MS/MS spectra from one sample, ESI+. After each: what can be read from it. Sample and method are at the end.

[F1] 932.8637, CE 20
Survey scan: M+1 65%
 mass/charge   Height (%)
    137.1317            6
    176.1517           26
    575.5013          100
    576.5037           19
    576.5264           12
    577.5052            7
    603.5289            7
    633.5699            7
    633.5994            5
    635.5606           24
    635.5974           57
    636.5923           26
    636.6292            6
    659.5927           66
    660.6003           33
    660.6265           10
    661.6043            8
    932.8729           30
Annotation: Composition C59H114NO6+; not identified further. RT = 617 s.
Peak formulas, by exact mass: 932.8729: precursor | 660.6265: C43H82NO3+ | 636.6292: C41H82NO3+ | 636.5923: C40H78NO4+ | 635.5974: C41H79O4+ | 635.5606: C40H75O5+ | 575.5013: C37H67O4+ | 137.1317: C10H17+

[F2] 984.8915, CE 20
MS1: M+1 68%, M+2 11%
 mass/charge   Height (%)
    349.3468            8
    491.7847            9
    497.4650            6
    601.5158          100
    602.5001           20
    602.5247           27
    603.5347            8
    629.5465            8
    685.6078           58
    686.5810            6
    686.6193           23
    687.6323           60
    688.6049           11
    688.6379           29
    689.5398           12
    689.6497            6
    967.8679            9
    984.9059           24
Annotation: [M+NH4]+ of TG 60:4, C63H114O6 (rule-based lipid annotation). Sum composition; the individual chains are not resolved. RT = 618 s.
Peak formulas, by exact mass: 984.9059: precursor | 967.8679: C63H115O6+ (NH3 lost) | 688.6049: C44H80O5+• | 687.6323: C45H83O4+ | 686.6193: C45H82O4+• | 629.5465: C41H73O4+ | 603.5347: C39H71O4+ | 602.5247: C39H70O4+• | 601.5158: C39H69O4+ | 349.3468: C24H45O+

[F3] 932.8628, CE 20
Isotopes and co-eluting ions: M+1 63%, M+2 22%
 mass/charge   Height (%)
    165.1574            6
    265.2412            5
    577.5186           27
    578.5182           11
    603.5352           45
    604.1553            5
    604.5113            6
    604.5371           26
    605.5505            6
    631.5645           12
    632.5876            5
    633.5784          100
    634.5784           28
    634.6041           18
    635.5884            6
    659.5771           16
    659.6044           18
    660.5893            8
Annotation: Composition C59H114NO6+; not identified further. RT = 611 s.
Peak formulas, by exact mass: 660.5893: C42H78NO4+ | 634.5784: C40H76NO4+ | 633.5784: C41H77O4+ | 631.5645: C41H75O4+ | 605.5505: C39H73O4+ | 603.5352: C39H71O4+ | 578.5182: C36H68NO4+ | 577.5186: C37H69O4+

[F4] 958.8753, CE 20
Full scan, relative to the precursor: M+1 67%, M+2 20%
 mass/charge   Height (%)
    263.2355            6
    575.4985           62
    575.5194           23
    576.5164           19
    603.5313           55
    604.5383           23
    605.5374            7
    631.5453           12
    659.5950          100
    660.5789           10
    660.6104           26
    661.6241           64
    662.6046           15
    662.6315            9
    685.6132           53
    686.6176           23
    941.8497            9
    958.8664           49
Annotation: Composition C61H116NO6+; not identified further. RT = 614 s.
Peak formulas, by exact mass: 941.8497: C61H113O6+ (NH3 lost) | 685.6132: C45H81O4+ | 662.6046: C42H80NO4+ | 660.6104: C39H82NO6+ | 659.5950: C43H79O4+ | 604.5383: C39H72O4+• | 603.5313: C39H71O4+ | 576.5164: C33H70NO6+ | 263.2355: C18H31O+

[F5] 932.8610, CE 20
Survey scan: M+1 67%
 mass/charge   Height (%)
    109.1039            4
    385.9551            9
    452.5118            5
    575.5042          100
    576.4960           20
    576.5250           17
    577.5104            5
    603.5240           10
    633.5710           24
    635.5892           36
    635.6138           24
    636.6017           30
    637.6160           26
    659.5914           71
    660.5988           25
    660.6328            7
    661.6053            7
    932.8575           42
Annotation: Composition C59H114NO6+; not identified further. RT = 618 s.
Peak formulas, by exact mass: 932.8575: precursor | 660.6328: C43H82NO3+ | 637.6160: C41H81O4+ | 633.5710: C40H75NO4+• | 603.5240: C38H69NO4+• | 576.4960: C36H66NO4+ | 575.5042: C37H67O4+

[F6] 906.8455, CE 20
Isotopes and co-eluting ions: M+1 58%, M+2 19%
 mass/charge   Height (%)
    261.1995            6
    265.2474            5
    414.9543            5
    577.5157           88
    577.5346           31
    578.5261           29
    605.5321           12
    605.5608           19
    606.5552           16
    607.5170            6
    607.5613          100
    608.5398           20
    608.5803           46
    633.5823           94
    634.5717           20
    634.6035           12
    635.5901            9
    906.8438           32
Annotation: Lipid: TG 54:1 (C57H108O6, [M+NH4]+). Sum composition; the individual chains are not resolved. RT = 611 s.
Peak formulas, by exact mass: 906.8438: precursor | 633.5823: C41H77O4+ | 577.5157: C37H69O4+

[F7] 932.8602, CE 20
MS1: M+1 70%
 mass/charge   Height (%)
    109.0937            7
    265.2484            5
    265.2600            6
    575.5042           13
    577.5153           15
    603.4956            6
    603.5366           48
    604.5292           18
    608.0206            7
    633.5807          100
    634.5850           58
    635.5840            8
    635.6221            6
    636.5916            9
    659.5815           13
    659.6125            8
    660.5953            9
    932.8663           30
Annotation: triacylglycerol; TG 56:2; C59H110O6; [M+NH4]+. RT = 613 s.
Peak formulas, by exact mass: 932.8663: precursor | 660.5953: C42H78NO4+ | 659.5815: C42H77NO4+• | 633.5807: C41H77O4+ | 604.5292: C38H70NO4+ | 603.5366: C39H71O4+ | 577.5153: C37H69O4+ | 575.5042: C37H67O4+

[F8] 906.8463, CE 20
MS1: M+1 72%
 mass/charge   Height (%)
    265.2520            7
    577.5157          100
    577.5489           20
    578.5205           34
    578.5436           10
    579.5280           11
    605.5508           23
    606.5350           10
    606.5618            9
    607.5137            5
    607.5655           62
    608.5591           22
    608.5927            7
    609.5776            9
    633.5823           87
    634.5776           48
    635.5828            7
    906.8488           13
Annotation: Composition C57H112NO6+; not identified further. Class: Glycerolipids. RT = 610 s.
Peak formulas, by exact mass: 906.8488: precursor | 634.5776: C40H76NO4+ | 633.5823: C41H77O4+ | 609.5776: C39H77O4+ | 608.5591: C38H74NO4+ | 607.5655: C39H75O4+ | 605.5508: C39H73O4+ | 577.5157: C37H69O4+ | 265.2520: C18H33O+

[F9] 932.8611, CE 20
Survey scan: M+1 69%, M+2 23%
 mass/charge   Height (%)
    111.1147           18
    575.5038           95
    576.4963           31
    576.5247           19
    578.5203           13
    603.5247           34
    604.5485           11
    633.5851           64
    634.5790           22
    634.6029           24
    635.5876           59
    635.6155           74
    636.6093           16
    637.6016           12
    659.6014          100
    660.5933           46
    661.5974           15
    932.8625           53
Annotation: Composition C59H114NO6+; not identified further. RT = 615 s.
Peak formulas, by exact mass: 932.8625: precursor | 660.5933: C42H78NO4+ | 659.6014: C43H79O4+ | 634.5790: C40H76NO4+ | 633.5851: C41H77O4+ | 604.5485: C35H74NO6+ | 603.5247: C38H69NO4+• | 576.4963: C36H66NO4+ | 575.5038: C37H67O4+

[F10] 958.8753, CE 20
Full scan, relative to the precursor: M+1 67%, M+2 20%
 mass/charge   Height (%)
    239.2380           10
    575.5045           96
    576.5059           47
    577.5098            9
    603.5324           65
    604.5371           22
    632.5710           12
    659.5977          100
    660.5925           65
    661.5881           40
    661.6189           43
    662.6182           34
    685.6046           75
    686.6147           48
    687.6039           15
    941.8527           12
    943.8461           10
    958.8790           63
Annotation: Composition C61H116NO6+; not identified further. RT = 614 s.
Peak formulas, by exact mass: 958.8790: precursor | 941.8527: C61H113O6+ (NH3 lost) | 685.6046: C44H79NO4+• | 660.5925: C42H78NO4+ | 659.5977: C43H79O4+ | 632.5710: C41H76O4+• | 603.5324: C39H71O4+ | 575.5045: C37H67O4+ | 239.2380: C16H31O+

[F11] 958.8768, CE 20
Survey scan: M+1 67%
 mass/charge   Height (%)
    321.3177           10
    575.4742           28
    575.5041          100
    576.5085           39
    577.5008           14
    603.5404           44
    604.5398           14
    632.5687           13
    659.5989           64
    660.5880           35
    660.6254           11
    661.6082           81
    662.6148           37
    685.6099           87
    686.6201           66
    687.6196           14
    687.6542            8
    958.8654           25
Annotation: Composition C61H116NO6+; not identified further. RT = 615 s.
Peak formulas, by exact mass: 687.6196: C44H81NO4+• | 686.6201: C45H82O4+• | 685.6099: C45H81O4+ | 660.6254: C43H82NO3+ | 660.5880: C42H78NO4+ | 659.5989: C43H79O4+ | 604.5398: C39H72O4+• | 575.5041: C37H67O4+

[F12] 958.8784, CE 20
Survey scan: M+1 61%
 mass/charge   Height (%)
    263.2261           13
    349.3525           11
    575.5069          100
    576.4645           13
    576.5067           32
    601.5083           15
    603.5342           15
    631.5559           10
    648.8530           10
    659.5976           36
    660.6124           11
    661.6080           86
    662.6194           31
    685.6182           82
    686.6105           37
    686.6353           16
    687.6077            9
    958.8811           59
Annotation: Composition C61H116NO6+; not identified further. RT = 617 s.
Peak formulas, by exact mass: 958.8811: precursor | 686.6105: C44H80NO4+ | 660.6124: C39H82NO6+ | 659.5976: C43H79O4+ | 603.5342: C39H71O4+ | 601.5083: C38H67NO4+• | 576.4645: C35H62NO5+ | 575.5069: C37H67O4+ | 263.2261: C17H29NO+•

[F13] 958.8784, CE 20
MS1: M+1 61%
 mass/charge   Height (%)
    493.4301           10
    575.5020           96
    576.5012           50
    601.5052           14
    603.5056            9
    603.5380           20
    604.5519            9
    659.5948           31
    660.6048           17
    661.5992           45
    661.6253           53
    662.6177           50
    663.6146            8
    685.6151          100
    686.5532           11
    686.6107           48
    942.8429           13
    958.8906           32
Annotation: Composition C61H116NO6+; not identified further. RT = 617 s.
Peak formulas, by exact mass: 958.8906: precursor | 942.8429: C60H112NO6+ (CH4 lost) | 686.6107: C44H80NO4+ | 685.6151: C45H81O4+ | 661.5992: C42H79NO4+• | 660.6048: C43H80O4+• | 659.5948: C43H79O4+ | 604.5519: C35H74NO6+ | 603.5380: C39H71O4+ | 601.5052: C38H67NO4+• | 576.5012: C36H66NO4+ | 575.5020: C37H67O4+

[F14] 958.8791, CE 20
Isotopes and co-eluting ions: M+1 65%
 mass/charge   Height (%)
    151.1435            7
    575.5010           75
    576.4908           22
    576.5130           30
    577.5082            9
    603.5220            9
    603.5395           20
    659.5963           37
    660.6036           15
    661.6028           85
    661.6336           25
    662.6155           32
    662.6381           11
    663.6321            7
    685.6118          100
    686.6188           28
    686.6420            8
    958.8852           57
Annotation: Composition C61H116NO6+; not identified further. RT = 616 s.
Peak formulas, by exact mass: 958.8852: precursor | 686.6188: C45H82O4+• | 685.6118: C45H81O4+ | 663.6321: C43H83O4+ | 661.6028: C42H79NO4+• | 660.6036: C43H80O4+• | 659.5963: C43H79O4+ | 576.5130: C37H68O4+• | 575.5010: C37H67O4+

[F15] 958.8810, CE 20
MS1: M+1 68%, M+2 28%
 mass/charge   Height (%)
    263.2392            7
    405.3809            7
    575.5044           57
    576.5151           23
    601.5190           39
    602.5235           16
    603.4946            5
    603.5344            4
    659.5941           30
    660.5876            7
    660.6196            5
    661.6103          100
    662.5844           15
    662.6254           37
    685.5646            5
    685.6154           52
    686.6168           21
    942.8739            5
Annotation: triacylglycerol; TG 58:3; C61H112O6; [M+NH4]+. RT = 619 s.
Peak formulas, by exact mass: 685.6154: C45H81O4+ | 662.5844: C42H78O5+• | 661.6103: C43H81O4+ | 659.5941: C43H79O4+ | 603.5344: C39H71O4+ | 603.4946: C38H67O5+ | 601.5190: C39H69O4+ | 576.5151: C37H68O4+• | 575.5044: C37H67O4+

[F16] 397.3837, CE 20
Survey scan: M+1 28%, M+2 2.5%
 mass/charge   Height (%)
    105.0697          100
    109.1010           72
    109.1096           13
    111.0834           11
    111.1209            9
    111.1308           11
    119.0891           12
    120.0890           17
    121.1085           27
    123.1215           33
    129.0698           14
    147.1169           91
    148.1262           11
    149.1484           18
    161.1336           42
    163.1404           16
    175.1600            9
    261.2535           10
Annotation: Composition C29H49+; not identified further. Possibly formed in the source. RT = 613 s.
Peak formulas, by exact mass: 161.1336: C12H17+ | 147.1169: C11H15+ | 129.0698: C10H9+ | 109.1010: C8H13+ | 105.0697: C8H9+

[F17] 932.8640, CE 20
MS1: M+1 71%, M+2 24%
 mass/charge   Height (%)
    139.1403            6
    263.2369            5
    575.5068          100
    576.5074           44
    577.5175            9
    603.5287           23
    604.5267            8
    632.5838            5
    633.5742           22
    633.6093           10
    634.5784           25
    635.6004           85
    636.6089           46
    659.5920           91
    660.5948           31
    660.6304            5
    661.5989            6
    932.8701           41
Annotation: Composition C59H114NO6+; not identified further. RT = 616 s.
Peak formulas, by exact mass: 932.8701: precursor | 660.6304: C43H82NO3+ | 635.6004: C41H79O4+ | 634.5784: C40H76NO4+ | 632.5838: C37H78NO6+ | 604.5267: C38H70NO4+ | 577.5175: C37H69O4+ | 575.5068: C37H67O4+ | 263.2369: C18H31O+

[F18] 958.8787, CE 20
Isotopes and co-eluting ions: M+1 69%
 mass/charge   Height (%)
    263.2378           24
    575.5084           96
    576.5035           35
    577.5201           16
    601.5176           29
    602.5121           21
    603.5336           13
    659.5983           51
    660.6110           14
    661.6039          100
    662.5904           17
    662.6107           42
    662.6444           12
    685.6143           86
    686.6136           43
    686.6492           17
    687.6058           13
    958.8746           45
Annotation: Composition C61H116NO6+; not identified further. RT = 617 s.
Peak formulas, by exact mass: 958.8746: precursor | 686.6492: C45H84NO3+ | 685.6143: C45H81O4+ | 662.6444: C43H84NO3+ | 662.6107: C42H80NO4+ | 661.6039: C42H79NO4+• | 660.6110: C39H82NO6+ | 659.5983: C43H79O4+ | 603.5336: C39H71O4+ | 602.5121: C38H68NO4+ | 601.5176: C39H69O4+ | 577.5201: C37H69O4+ | 263.2378: C18H31O+

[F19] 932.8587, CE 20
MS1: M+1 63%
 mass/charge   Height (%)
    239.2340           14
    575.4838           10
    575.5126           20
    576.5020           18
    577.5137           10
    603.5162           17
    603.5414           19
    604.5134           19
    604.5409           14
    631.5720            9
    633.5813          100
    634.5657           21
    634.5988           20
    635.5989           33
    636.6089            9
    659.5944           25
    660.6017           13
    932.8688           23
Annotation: triacylglycerol; TG 56:2; C59H110O6; [M+NH4]+. RT = 614 s.
Peak formulas, by exact mass: 932.8688: precursor | 660.6017: C43H80O4+• | 659.5944: C43H79O4+ | 635.5989: C41H79O4+ | 633.5813: C41H77O4+ | 604.5409: C39H72O4+• | 576.5020: C36H66NO4+

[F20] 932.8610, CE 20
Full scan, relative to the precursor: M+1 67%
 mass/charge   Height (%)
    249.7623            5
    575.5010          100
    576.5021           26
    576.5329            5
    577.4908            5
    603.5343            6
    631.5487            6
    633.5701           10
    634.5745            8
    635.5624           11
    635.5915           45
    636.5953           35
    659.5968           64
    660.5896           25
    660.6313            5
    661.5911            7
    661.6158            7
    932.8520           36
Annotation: Composition C59H114NO6+; not identified further. RT = 618 s.
Peak formulas, by exact mass: 661.6158: C43H81O4+ | 660.6313: C43H82NO3+ | 660.5896: C42H78NO4+ | 659.5968: C43H79O4+ | 636.5953: C40H78NO4+ | 635.5624: C40H75O5+ | 634.5745: C40H76NO4+ | 633.5701: C40H75NO4+• | 603.5343: C39H71O4+ | 576.5329: C37H70NO3+ | 575.5010: C37H67O4+

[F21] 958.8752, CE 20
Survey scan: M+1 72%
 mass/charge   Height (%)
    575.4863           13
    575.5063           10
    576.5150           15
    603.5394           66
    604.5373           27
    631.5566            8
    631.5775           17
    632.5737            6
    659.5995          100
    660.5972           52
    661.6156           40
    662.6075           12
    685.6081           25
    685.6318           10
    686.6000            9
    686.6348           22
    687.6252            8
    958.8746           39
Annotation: Composition C61H116NO6+; not identified further. RT = 613 s.
Peak formulas, by exact mass: 958.8746: precursor | 687.6252: C45H83O4+ | 685.6318: C42H85O6+ | 662.6075: C42H80NO4+ | 661.6156: C43H81O4+ | 660.5972: C42H78NO4+ | 659.5995: C43H79O4+ | 576.5150: C37H68O4+• | 575.5063: C37H67O4+

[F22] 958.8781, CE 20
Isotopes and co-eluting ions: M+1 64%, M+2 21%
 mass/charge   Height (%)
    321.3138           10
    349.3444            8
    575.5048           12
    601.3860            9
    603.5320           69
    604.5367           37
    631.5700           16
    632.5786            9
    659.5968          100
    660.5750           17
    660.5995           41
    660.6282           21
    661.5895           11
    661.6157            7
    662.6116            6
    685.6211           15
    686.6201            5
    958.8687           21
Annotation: Composition C61H116NO6+; not identified further. Class: Glycerolipids. RT = 612 s.
Peak formulas, by exact mass: 958.8687: precursor | 662.6116: C42H80NO4+ | 661.6157: C43H81O4+ | 660.6282: C43H82NO3+ | 659.5968: C43H79O4+ | 632.5786: C37H78NO6+ | 631.5700: C41H75O4+ | 603.5320: C39H71O4+ | 575.5048: C37H67O4+ | 349.3444: C24H45O+ | 321.3138: C22H41O+

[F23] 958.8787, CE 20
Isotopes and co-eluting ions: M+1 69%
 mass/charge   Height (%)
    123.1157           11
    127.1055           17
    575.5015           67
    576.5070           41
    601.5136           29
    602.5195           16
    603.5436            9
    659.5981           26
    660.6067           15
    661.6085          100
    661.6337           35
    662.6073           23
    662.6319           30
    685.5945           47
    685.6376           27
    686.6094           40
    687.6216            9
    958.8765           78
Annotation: Composition C61H116NO6+; not identified further. Class: Glycerolipids. RT = 618 s.
Peak formulas, by exact mass: 958.8765: precursor | 686.6094: C44H80NO4+ | 662.6073: C42H80NO4+ | 661.6085: C43H81O4+ | 660.6067: C43H80O4+• | 659.5981: C43H79O4+ | 575.5015: C37H67O4+

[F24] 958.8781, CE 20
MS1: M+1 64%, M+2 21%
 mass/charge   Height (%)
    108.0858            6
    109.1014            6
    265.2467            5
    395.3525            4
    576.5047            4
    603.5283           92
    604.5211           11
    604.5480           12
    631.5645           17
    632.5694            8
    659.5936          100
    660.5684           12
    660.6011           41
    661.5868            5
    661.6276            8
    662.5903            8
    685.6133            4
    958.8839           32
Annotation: Lipid: TG 58:3 (C61H112O6, [M+NH4]+). RT = 611 s.
Peak formulas, by exact mass: 958.8839: precursor | 685.6133: C45H81O4+ | 660.6011: C43H80O4+• | 660.5684: C42H76O5+• | 659.5936: C43H79O4+ | 631.5645: C41H75O4+ | 604.5480: C35H74NO6+ | 395.3525: C25H47O3+ | 109.1014: C8H13+

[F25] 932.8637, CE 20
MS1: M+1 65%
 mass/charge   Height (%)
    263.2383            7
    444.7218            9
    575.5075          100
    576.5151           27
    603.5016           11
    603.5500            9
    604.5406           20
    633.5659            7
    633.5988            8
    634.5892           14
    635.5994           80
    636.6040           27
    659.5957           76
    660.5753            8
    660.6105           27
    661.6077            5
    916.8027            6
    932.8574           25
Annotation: Composition C59H114NO6+; not identified further. RT = 617 s.
Peak formulas, by exact mass: 932.8574: precursor | 660.6105: C39H82NO6+ | 659.5957: C43H79O4+ | 635.5994: C41H79O4+ | 604.5406: C39H72O4+• | 576.5151: C37H68O4+• | 575.5075: C37H67O4+ | 263.2383: C18H31O+

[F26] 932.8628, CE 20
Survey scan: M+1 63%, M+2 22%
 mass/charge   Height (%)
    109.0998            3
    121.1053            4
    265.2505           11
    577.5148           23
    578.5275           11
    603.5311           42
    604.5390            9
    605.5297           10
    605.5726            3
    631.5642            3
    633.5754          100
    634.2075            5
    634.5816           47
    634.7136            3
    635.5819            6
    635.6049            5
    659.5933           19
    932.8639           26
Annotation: triacylglycerol; TG 56:2; C59H110O6; [M+NH4]+. Only the total of carbons and double bonds is known. RT = 612 s.
Peak formulas, by exact mass: 932.8639: precursor | 659.5933: C43H79O4+ | 603.5311: C39H71O4+

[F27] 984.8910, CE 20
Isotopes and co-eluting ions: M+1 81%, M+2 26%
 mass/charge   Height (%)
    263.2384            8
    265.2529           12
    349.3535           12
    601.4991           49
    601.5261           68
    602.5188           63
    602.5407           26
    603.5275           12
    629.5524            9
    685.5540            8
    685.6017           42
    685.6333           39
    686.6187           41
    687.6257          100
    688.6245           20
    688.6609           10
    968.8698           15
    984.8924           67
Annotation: Composition C63H118NO6+; not identified further. Class: Glycerolipids. RT = 619 s.
Peak formulas, by exact mass: 984.8924: precursor | 968.8698: C62H114NO6+ (CH4 lost) | 688.6609: C45H86NO3+ | 688.6245: C44H82NO4+ | 687.6257: C45H83O4+ | 686.6187: C45H82O4+• | 685.6333: C42H85O6+ | 685.6017: C44H79NO4+• | 629.5524: C41H73O4+ | 265.2529: C18H33O+ | 263.2384: C18H31O+

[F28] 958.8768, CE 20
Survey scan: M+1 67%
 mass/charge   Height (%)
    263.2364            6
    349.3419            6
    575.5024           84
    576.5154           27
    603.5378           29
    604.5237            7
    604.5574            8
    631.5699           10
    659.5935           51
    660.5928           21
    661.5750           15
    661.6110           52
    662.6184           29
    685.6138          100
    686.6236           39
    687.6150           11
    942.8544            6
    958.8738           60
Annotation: Composition C61H116NO6+; not identified further. Class: Glycerolipids. RT = 615 s.
Peak formulas, by exact mass: 958.8738: precursor | 942.8544: C60H112NO6+ (CH4 lost) | 687.6150: C44H81NO4+• | 686.6236: C45H82O4+• | 685.6138: C45H81O4+ | 661.6110: C43H81O4+ | 661.5750: C42H77O5+ | 660.5928: C42H78NO4+ | 659.5935: C43H79O4+ | 631.5699: C41H75O4+ | 603.5378: C39H71O4+ | 576.5154: C37H68O4+• | 575.5024: C37H67O4+ | 263.2364: C18H31O+

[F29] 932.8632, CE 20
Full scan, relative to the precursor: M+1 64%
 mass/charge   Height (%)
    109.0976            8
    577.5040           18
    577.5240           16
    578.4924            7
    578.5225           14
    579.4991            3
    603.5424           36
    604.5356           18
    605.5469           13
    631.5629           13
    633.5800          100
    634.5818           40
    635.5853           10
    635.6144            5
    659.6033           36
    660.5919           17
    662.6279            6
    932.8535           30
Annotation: Composition C59H114NO6+; not identified further. RT = 610 s.
Peak formulas, by exact mass: 932.8535: precursor | 660.5919: C42H78NO4+ | 633.5800: C41H77O4+ | 631.5629: C41H75O4+ | 605.5469: C39H73O4+ | 577.5040: C36H67NO4+•

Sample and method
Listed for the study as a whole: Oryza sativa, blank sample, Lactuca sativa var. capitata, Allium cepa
Instrument: Waters Xevo G2 Q-Tof
Sample: organism: Triticum aestivum; cultivar: Norin 61; tissue: Endosperm
Study: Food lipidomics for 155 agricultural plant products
